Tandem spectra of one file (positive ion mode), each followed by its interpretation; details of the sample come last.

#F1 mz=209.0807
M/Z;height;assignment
91.055;5;C7H7+ (loss of C4H6O4)
93.070;10;C7H9+ (loss of C4H4O4)
107.049;4;C7H7O+ (loss of C4H6O3)
121.065;42;C8H9O+ (loss of C3H4O3)
131.049;19;C9H7O+ (loss of C2H6O3)
133.065;4;C9H9O+ (loss of C2H4O3)
134.036;5;
135.044;16;C8H7O2+ (loss of C3H6O2)
149.060;100;C9H9O2+ (loss of C2H4O2)
159.044;14;C10H7O2+ (loss of CH6O2)
177.055;96;C10H9O3+ (loss of CH4O)
191.070;15;C11H11O3+ (loss of H2O)
195.065;46;C10H11O4+ (loss of CH2)
209.081;23;C11H13O4+ (precursor)
Assignment: Composition C11H13O4+; not identified further. May be an in-source fragment. Retention time: 192 s.

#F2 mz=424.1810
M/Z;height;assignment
135.044;2;
149.060;8;C9H9O2+
177.054;25;C10H9O3+
191.070;3;
195.065;19;C10H11O4+
209.081;100;C11H13O4+
Assignment: Likely formula C17H26O11 ([M+NH4]+, ion C17H30NO11+). Class: Prenol lipids. Retention time: 176 s.
Candidates for C17H26O11 [M+NH4]+, with the chance of each: Ipolamiide, COC(=O)C1=COC(OC2OC(CO)C(O)C(O)C2O)C2C(C)(O)CCC12O, p=29%; 5,9-epi-penstemoside, COC(=O)C1=COC(OC2OC(CO)C(O)C(O)C2O)C2C(C)CC(O)C12O, p=6%; Shanzhiside methyl ester, COC(=O)C1=COC(OC2OC(CO)C(O)C(O)C2O)C2C1C(O)CC2(C)O, p=6%; something else, p=59%

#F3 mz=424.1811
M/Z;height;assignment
135.044;2;
149.060;9;C9H9O2+
177.055;25;C10H9O3+
191.070;3;
195.065;21;C10H11O4+
209.081;100;C11H13O4+
227.091;3;
Assignment: Likely formula C17H26O11 ([M+NH4]+, ion C17H30NO11+). Retention time: 182 s.
Candidates for C17H26O11 [M+NH4]+, with the chance of each: Ipolamiide, COC(=O)C1=COC(OC2OC(CO)C(O)C(O)C2O)C2C(C)(O)CCC12O, p=29%; 5,9-epi-penstemoside, COC(=O)C1=COC(OC2OC(CO)C(O)C(O)C2O)C2C(C)CC(O)C12O, p=6%; Shanzhiside methyl ester, COC(=O)C1=COC(OC2OC(CO)C(O)C(O)C2O)C2C1C(O)CC2(C)O, p=6%; something else, p=59%

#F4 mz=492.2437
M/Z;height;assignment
95.050;14;C6H7O+
107.086;13;C8H11+
109.101;20;C8H13+
121.101;14;C9H13+
127.039;13;C6H7O3+
133.101;36;C10H13+
151.112;20;C10H15O+
153.091;18;C9H13O2+
167.143;21;C11H19O+
173.132;33;C13H17+
175.148;21;C13H19+
191.143;43;C13H19O+
209.154;100;C13H21O2+
227.164;23;C13H23O3+
Assignment: Likely formula C22H34O11 ([M+NH4]+, ion C22H38NO11+). Retention time: 192 s.

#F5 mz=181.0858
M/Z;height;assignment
79.055;5;C6H7+ (loss of C4H6O3)
91.055;13;C7H7+ (loss of C3H6O3)
93.034;2;
93.070;3;
105.070;8;C8H9+ (loss of C2H4O3)
107.086;9;C8H11+ (loss of C2H2O3)
117.070;6;C9H9+ (loss of CH2O2 + H2O)
119.086;21;C9H11+ (loss of CH2O3)
135.080;14;C9H11O+ (loss of CH2O2)
163.075;100;C10H11O2+ (loss of H2O)
Assignment: Likely formula C10H12O3 ([M+H]+, ion C10H13O3+). Retention time: 176 s.

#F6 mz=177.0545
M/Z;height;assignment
77.039;2;
91.055;11;C7H7+ (loss of C3H2O3)
93.070;34;C7H9+ (loss of C3O3)
95.050;4;
103.054;2;
121.065;21;C8H9O+ (loss of C2O2)
149.060;100;C9H9O2+ (loss of CO)
177.054;27;C10H9O3+ (precursor)
Assignment: Composition C10H9O3+; not identified further. Class: Benzofurans. Retention time: 196 s.

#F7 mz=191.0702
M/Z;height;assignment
79.055;3;C6H7+ (loss of C5H4O3)
91.055;3;C7H7+ (loss of C4H4O3)
95.050;4;C6H7O+ (loss of C5H4O2)
103.055;5;C8H7+ (loss of C3H4O3)
119.086;7;C9H11+ (loss of C2O3)
131.049;19;C9H7O+ (loss of C2H4O2)
132.057;3;
135.080;3;C9H11O+ (loss of C2O2)
149.060;3;C9H9O2+ (loss of C2H2O)
159.044;100;C10H7O2+ (loss of CH4O)
191.070;83;C11H11O3+ (precursor)
Assignment: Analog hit: Sinapyl alcohol | COc1cc(C=CCO)cc(OC)c1O | [M+H-H2O]+ | delta -2.0157 | -H2. Ion formula C11H11O3+. The scaffold is a hypothesis. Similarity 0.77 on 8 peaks. Co-elutes with F1, which gives this ion as a fragment: possibly formed in the source. Retention time: 191 s.

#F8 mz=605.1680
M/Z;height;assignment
185.042;2;
203.052;3;
217.047;16;C10H10NaO4+
249.074;5;C11H14NaO5+
267.083;2;
429.136;100;C17H26NaO11+ (loss of C6H8O6)
605.168;33;C23H34NaO17+ (precursor)
Assignment: Likely formula C23H34O17 ([M+Na]+, ion C23H34NaO17+). Retention time: 175 s.

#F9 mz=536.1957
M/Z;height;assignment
85.029;58;C4H5O2+
87.008;21;C3H3O3+
91.055;100;C7H7+
97.029;34;C5H5O2+
105.019;63;C3H5O4+
109.029;27;C6H5O2+
127.039;67;C6H7O3+
145.050;17;C6H9O4+
163.075;98;C10H11O2+
171.067;23;C11H9NO+•
180.072;18;
231.050;22;C9H11O7+
252.093;64;C20H12+•
333.120;43;C14H21O9+
Assignment: Composition C22H34NO14+; not identified further. Retention time: 190 s.

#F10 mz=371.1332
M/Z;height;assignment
91.055;2;C7H7+
93.070;5;
105.070;2;
121.065;5;C8H9O+
131.049;2;C9H7O+
133.065;4;C9H9O+
149.060;49;C9H9O2+
159.044;12;C10H7O2+
177.055;100;C10H9O3+ (loss of C7H14O6)
191.070;58;C11H11O3+ (loss of C6H12O6)
193.086;2;
195.065;28;C10H11O4+ (loss of C7H12O5)
209.081;13;C11H13O4+ (loss of C6H10O5)
339.107;2;C16H19O8+ (loss of CH4O)
Assignment: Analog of Dehydrologanin (COC(=O)C1=COC(OC2OC(CO)C(O)C(O)C2O)C2C(C)C(=O)CC12); mass difference -18.0106, -H2O. Ion formula C17H23O9+. The link is tentative. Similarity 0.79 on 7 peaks. Retention time: 174 s.

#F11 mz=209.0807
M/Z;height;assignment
93.070;3;
105.070;3;
107.049;5;C7H7O+ (loss of C4H6O3)
121.065;21;C8H9O+ (loss of C3H4O3)
131.049;20;C9H7O+ (loss of C2H6O3)
133.065;5;C9H9O+ (loss of C2H4O3)
134.036;5;
135.044;19;C8H7O2+ (loss of C3H6O2)
149.060;71;C9H9O2+ (loss of C2H4O2)
159.044;11;C10H7O2+ (loss of CH6O2)
177.055;100;C10H9O3+ (loss of CH4O)
191.070;9;C11H11O3+ (loss of H2O)
195.065;52;C10H11O4+ (loss of CH2)
209.081;27;C11H13O4+ (precursor)
Assignment: Composition C11H13O4+; not identified further. May be an in-source fragment. Retention time: 186 s.

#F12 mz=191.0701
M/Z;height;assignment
79.055;3;C6H7+ (loss of C5H4O3)
91.055;3;C7H7+ (loss of C4H4O3)
95.050;4;C6H7O+ (loss of C5H4O2)
103.055;6;C8H7+ (loss of C3H4O3)
119.086;7;C9H11+ (loss of C2O3)
131.049;18;C9H7O+ (loss of C2H4O2)
132.057;3;
133.101;4;
135.081;3;C9H11O+ (loss of C2O2)
149.060;3;C9H9O2+ (loss of C2H2O)
159.044;100;C10H7O2+ (loss of CH4O)
173.132;2;
191.070;83;C11H11O3+ (precursor)
Assignment: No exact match. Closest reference: Sinapyl alcohol, COc1cc(C=CCO)cc(OC)c1O ([M+H-H2O]+ 193.0859), shifted by -2.0157 (-H2). That gives C11H11O3+. The link is tentative. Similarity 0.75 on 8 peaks. Retention time: 185 s.

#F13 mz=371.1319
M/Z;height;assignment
93.070;5;C7H9+
121.065;4;C8H9O+
131.049;3;
133.065;6;C9H9O+
133.101;5;C10H13+
149.060;51;C9H9O2+
159.044;13;C10H7O2+
177.055;100;C10H9O3+ (loss of C7H14O6)
191.070;61;C11H11O3+ (loss of C6H12O6)
195.065;35;C10H11O4+ (loss of C7H12O5)
201.037;6;
203.053;17;
209.081;14;C11H13O4+ (loss of C6H10O5)
339.107;3;
Assignment: Formula only (level 4): ion C17H23O9+; adduct uncertain. Retention time: 197 s.

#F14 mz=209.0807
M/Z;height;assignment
105.070;4;
107.049;5;C7H7O+ (loss of C4H6O3)
121.065;21;C8H9O+ (loss of C3H4O3)
131.049;21;C9H7O+ (loss of C2H6O3)
133.065;5;C9H9O+ (loss of C2H4O3)
134.036;6;
135.044;19;C8H7O2+ (loss of C3H6O2)
148.052;3;
149.060;70;C9H9O2+ (loss of C2H4O2)
159.044;11;C10H7O2+ (loss of CH6O2)
177.055;100;C10H9O3+ (loss of CH4O)
191.070;8;C11H11O3+ (loss of H2O)
195.065;57;C10H11O4+ (loss of CH2)
209.081;29;C11H13O4+ (precursor)
Assignment: Composition C11H13O4+; not identified further. May be an in-source fragment. Retention time: 174 s.

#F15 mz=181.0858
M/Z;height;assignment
79.055;6;C6H7+ (loss of C4H6O3)
81.070;2;C6H9+ (loss of C4H4O3)
91.055;15;C7H7+ (loss of C3H6O3)
93.070;9;C7H9+ (loss of C3H4O3)
105.070;8;C8H9+ (loss of C2H4O3)
107.049;3;C7H7O+ (loss of C3H6O2)
107.086;8;C8H11+ (loss of C2H2O3)
117.070;7;C9H9+ (loss of CH2O2 + H2O)
119.086;21;C9H11+ (loss of CH2O3)
121.065;21;C8H9O+ (loss of C2H4O2)
135.081;14;C9H11O+ (loss of CH2O2)
149.060;14;
163.075;100;C10H11O2+ (loss of H2O)
167.070;3;
Assignment: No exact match. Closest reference: Loliolide, CC1(C)CC(O)CC2(C)OC(=O)C=C12 ([M+H]+ 197.1172), shifted by -16.0313 (-CH4). Likely C10H12O3, observed as [M+H]+. The link is tentative. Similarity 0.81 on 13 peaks. Retention time: 182 s.

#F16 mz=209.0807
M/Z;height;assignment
105.070;4;
107.049;5;C7H7O+ (loss of C4H6O3)
121.065;22;C8H9O+ (loss of C3H4O3)
131.049;22;C9H7O+ (loss of C2H6O3)
133.065;5;C9H9O+ (loss of C2H4O3)
134.036;5;
135.044;20;C8H7O2+ (loss of C3H6O2)
148.052;4;
149.060;71;C9H9O2+ (loss of C2H4O2)
159.044;11;C10H7O2+ (loss of CH6O2)
177.055;100;C10H9O3+ (loss of CH4O)
191.070;9;C11H11O3+ (loss of H2O)
195.065;56;C10H11O4+ (loss of CH2)
209.081;29;C11H13O4+ (precursor)
Assignment: Composition C11H13O4+; not identified further. Retention time: 180 s.

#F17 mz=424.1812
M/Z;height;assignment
149.060;8;C9H9O2+
177.055;25;C10H9O3+
191.070;3;
195.065;18;C10H11O4+
209.081;100;C11H13O4+
Assignment: Likely formula C17H26O11 ([M+NH4]+, ion C17H30NO11+). Class: Prenol lipids. Retention time: 193 s.
Candidates for C17H26O11 [M+NH4]+, with the chance of each: Ipolamiide, COC(=O)C1=COC(OC2OC(CO)C(O)C(O)C2O)C2C(C)(O)CCC12O, p=29%; 5,9-epi-penstemoside, COC(=O)C1=COC(OC2OC(CO)C(O)C(O)C2O)C2C(C)CC(O)C12O, p=6%; Shanzhiside methyl ester, COC(=O)C1=COC(OC2OC(CO)C(O)C(O)C2O)C2C1C(O)CC2(C)O, p=6%; something else, p=59%

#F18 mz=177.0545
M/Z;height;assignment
91.055;11;C7H7+ (loss of C3H2O3)
93.070;29;C7H9+ (loss of C3O3)
95.050;5;C6H7O+ (loss of C4H2O2)
103.055;4;
105.070;4;
107.049;4;
121.065;29;C8H9O+ (loss of C2O2)
128.951;9;
131.049;18;C9H7O+ (loss of CH2O2)
134.036;4;
135.044;8;C8H7O2+ (loss of C2H2O)
149.060;100;C9H9O2+ (loss of CO)
159.044;5;C10H7O2+ (loss of H2O)
177.055;55;C10H9O3+ (precursor)
Assignment: Composition C10H9O3+; not identified further. Class: Benzofurans. Retention time: 179 s.

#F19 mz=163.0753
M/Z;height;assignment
79.055;41;C6H7+ (loss of C4H4O2)
91.055;100;C7H7+ (loss of C3H4O2)
93.034;11;C6H5O+ (loss of C4H6O)
93.070;19;C7H9+ (loss of C3H2O2)
103.055;5;C8H7+ (loss of C2H4O2)
105.070;47;C8H9+ (loss of C2H2O2)
107.049;5;C7H7O+ (loss of C3H4O)
107.086;48;C8H11+ (loss of C2O2)
109.065;7;C7H9O+ (loss of C3H2O)
115.055;6;C9H7+ (loss of CH4O2)
117.070;42;C9H9+ (loss of CH2O2)
119.086;80;C9H11+ (loss of CO2)
135.081;43;C9H11O+ (loss of CO)
163.075;96;C10H11O2+ (precursor)
Assignment: Composition C10H11O2+; not identified further. Retention time: 177 s.

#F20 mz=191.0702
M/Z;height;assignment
77.039;2;
79.055;3;
91.055;4;
95.050;4;C6H7O+ (loss of C5H4O2)
103.055;6;C8H7+ (loss of C3H4O3)
119.086;8;C9H11+ (loss of C2O3)
131.049;19;C9H7O+ (loss of C2H4O2)
131.086;3;
132.057;3;
135.080;3;
147.117;2;
149.060;3;
159.044;100;C10H7O2+ (loss of CH4O)
191.070;82;C11H11O3+ (precursor)
Assignment: Composition C11H11O3+; not identified further. Retention time: 179 s.

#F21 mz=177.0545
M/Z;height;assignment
91.055;14;C7H7+ (loss of C3H2O3)
93.070;38;C7H9+ (loss of C3O3)
95.050;7;C6H7O+ (loss of C4H2O2)
103.055;4;
105.070;5;C8H9+ (loss of C2O3)
121.065;32;C8H9O+ (loss of C2O2)
128.951;5;
131.049;7;C9H7O+ (loss of CH2O2)
135.044;2;
135.945;2;
149.060;100;C9H9O2+ (loss of CO)
159.044;2;
177.055;40;C10H9O3+ (precursor)
Assignment: Composition C10H9O3+; not identified further. Class: Benzofurans. Retention time: 191 s.

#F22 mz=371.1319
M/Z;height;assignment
85.029;3;
93.070;5;
95.050;2;
105.070;2;
121.065;4;C8H9O+
133.065;5;C9H9O+
149.060;49;C9H9O2+
159.044;11;C10H7O2+
177.055;100;C10H9O3+ (loss of C7H14O6)
191.070;56;C11H11O3+ (loss of C6H12O6)
193.086;2;
195.065;28;C10H11O4+ (loss of C7H12O5)
209.081;13;C11H13O4+ (loss of C6H10O5)
339.107;3;C16H19O8+ (loss of CH4O)
Assignment: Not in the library, but it fragments like Dehydrologanin (COC(=O)C1=COC(OC2OC(CO)C(O)C(O)C2O)C2C(C)C(=O)CC12) offset by -18.0106 = -H2O. That gives C17H23O9+. The scaffold is a hypothesis. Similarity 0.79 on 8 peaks. Retention time: 179 s.

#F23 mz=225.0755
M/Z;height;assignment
81.070;3;
91.055;3;
109.065;13;C7H9O+ (loss of C4H4O4)
119.049;4;C8H7O+ (loss of C3H6O4)
121.065;4;
123.044;3;
137.060;17;C8H9O2+ (loss of C3H4O3)
147.044;10;C9H7O2+ (loss of C2H6O3)
165.055;58;C9H9O3+ (loss of C2H4O2)
175.039;10;C10H7O3+ (loss of CH6O2)
193.049;100;C10H9O4+ (loss of CH4O)
207.065;21;C11H11O4+ (loss of H2O)
209.044;2;
211.060;3;
Assignment: Likely formula C11H12O5 ([M+H]+, ion C11H13O5+). Retention time: 192 s.
Candidates for C11H12O5 [M+H]+, with the chance of each: COC1OC(=O)c2c(O)c(C)c(O)c(C)c21 (in silico), p=7%; COC(=O)C1=COC2OCC34OC3CC1C24, p=6%; COC(=O)c1c(C)cc(=O)c(O)c(O)c1C, p=4%; something else, p=83%

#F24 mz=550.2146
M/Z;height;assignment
81.034;13;C5H5O+
85.029;61;C4H5O2+
87.008;24;C3H3O3+
97.029;63;C5H5O2+
99.044;12;C5H7O2+
105.019;79;C3H5O4+
109.029;34;C6H5O2+
127.039;100;C6H7O3+
145.050;55;C6H9O4+
159.029;13;C6H7O5+
209.081;6;C11H13O4+
213.039;9;C9H9O6+
231.050;31;C9H11O7+
249.061;6;C9H13O8+
Assignment: Likely formula C23H32O14 ([M+NH4]+, ion C23H36NO14+). Class: Organooxygen compounds. Retention time: 196 s.

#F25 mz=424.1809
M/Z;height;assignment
135.044;2;
149.060;8;C9H9O2+
177.055;24;C10H9O3+
191.070;2;
195.065;18;C10H11O4+
209.081;100;C11H13O4+
Assignment: Likely formula C17H26O11 ([M+NH4]+, ion C17H30NO11+). Class: Prenol lipids. Retention time: 187 s.
Candidates for C17H26O11 [M+NH4]+, with the chance of each: Ipolamiide, COC(=O)C1=COC(OC2OC(CO)C(O)C(O)C2O)C2C(C)(O)CCC12O, p=29%; 5,9-epi-penstemoside, COC(=O)C1=COC(OC2OC(CO)C(O)C(O)C2O)C2C(C)CC(O)C12O, p=6%; Shanzhiside methyl ester, COC(=O)C1=COC(OC2OC(CO)C(O)C(O)C2O)C2C1C(O)CC2(C)O, p=6%; something else, p=59%

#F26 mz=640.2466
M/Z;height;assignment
85.029;100;C4H5O2+
97.029;30;C5H5O2+
127.039;53;C6H7O3+
141.018;62;C6H5O4+
145.050;87;C6H9O4+
159.029;11;C6H7O5+
163.040;18;C9H7O3+
163.061;29;C6H11O5+
251.071;14;C16H11O3+
269.080;37;C16H13O4+
279.065;39;C17H11O4+
297.076;65;C17H13O5+
315.087;86;C17H15O6+
321.085;11;C15H15NO7+•
Assignment: Likely formula C26H38O17 ([M+NH4]+, ion C26H42NO17+). Class: Organooxygen compounds. Retention time: 187 s.

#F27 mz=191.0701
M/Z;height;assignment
77.039;2;C6H5+ (loss of C5H6O3)
79.055;2;C6H7+ (loss of C5H4O3)
91.055;3;C7H7+ (loss of C4H4O3)
95.050;2;C6H7O+ (loss of C5H4O2)
103.055;6;C8H7+ (loss of C3H4O3)
119.086;7;C9H11+ (loss of C2O3)
131.049;24;C9H7O+ (loss of C2H4O2)
132.057;3;
135.080;3;C9H11O+ (loss of C2O2)
159.044;100;C10H7O2+ (loss of CH4O)
163.075;3;C10H11O2+ (loss of CO)
191.070;78;C11H11O3+ (precursor)
Assignment: Level 3: related to the [M+H-H2O]+ ion of Sinapyl alcohol, COc1cc(C=CCO)cc(OC)c1O, with -H2 (-2.0157 Da). That gives C11H11O3+. The scaffold is a hypothesis. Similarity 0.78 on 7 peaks. Retention time: 196 s.

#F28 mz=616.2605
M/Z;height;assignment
107.050;8;C7H7O+
167.070;100;C9H11O3+
173.060;28;C11H9O2+
181.086;9;C10H13O3+
205.086;53;C12H13O3+
217.086;45;C13H13O3+
231.101;27;C14H15O3+
235.096;10;C13H15O4+
247.096;11;C14H15O4+
265.107;9;C14H17O5+
330.109;15;C18H18O6+•
383.149;43;
385.164;20;
401.160;12;
Assignment: Likely formula C28H38O14 ([M+NH4]+, ion C28H42NO14+). Class: Lignan glycosides. Retention time: 180 s.

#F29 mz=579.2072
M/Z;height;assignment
121.065;4;C8H9O+
131.049;3;
133.065;4;C9H9O+
135.044;2;
149.060;27;C9H9O2+
159.044;18;C10H7O2+
161.060;2;
177.055;67;C10H9O3+
191.070;100;C11H11O3+
195.065;40;C10H11O4+
203.070;3;
209.081;86;C11H13O4+
321.100;3;
Assignment: Composition C28H35O13+; not identified further. Class: Prenol lipids. Retention time: 174 s.

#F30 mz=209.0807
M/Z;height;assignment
91.055;5;C7H7+ (loss of C4H6O4)
93.070;16;C7H9+ (loss of C4H4O4)
121.065;14;C8H9O+ (loss of C3H4O3)
131.049;4;
149.060;100;C9H9O2+ (loss of C2H4O2)
159.044;13;C10H7O2+ (loss of CH6O2)
177.054;79;C10H9O3+ (loss of CH4O)
191.070;28;C11H11O3+ (loss of H2O)
195.065;2;
Assignment: Composition C11H13O4+; not identified further. May be an in-source fragment. Retention time: 197 s.

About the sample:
Species: Stachytarpheta cayennensis
Mass spectrometer: Q Exactive
Material: plant
Method: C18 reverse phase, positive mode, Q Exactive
Latitude and longitude as deposited: 21.62 N, 158.02 W
Extract: methanol-water (4:1)
Title: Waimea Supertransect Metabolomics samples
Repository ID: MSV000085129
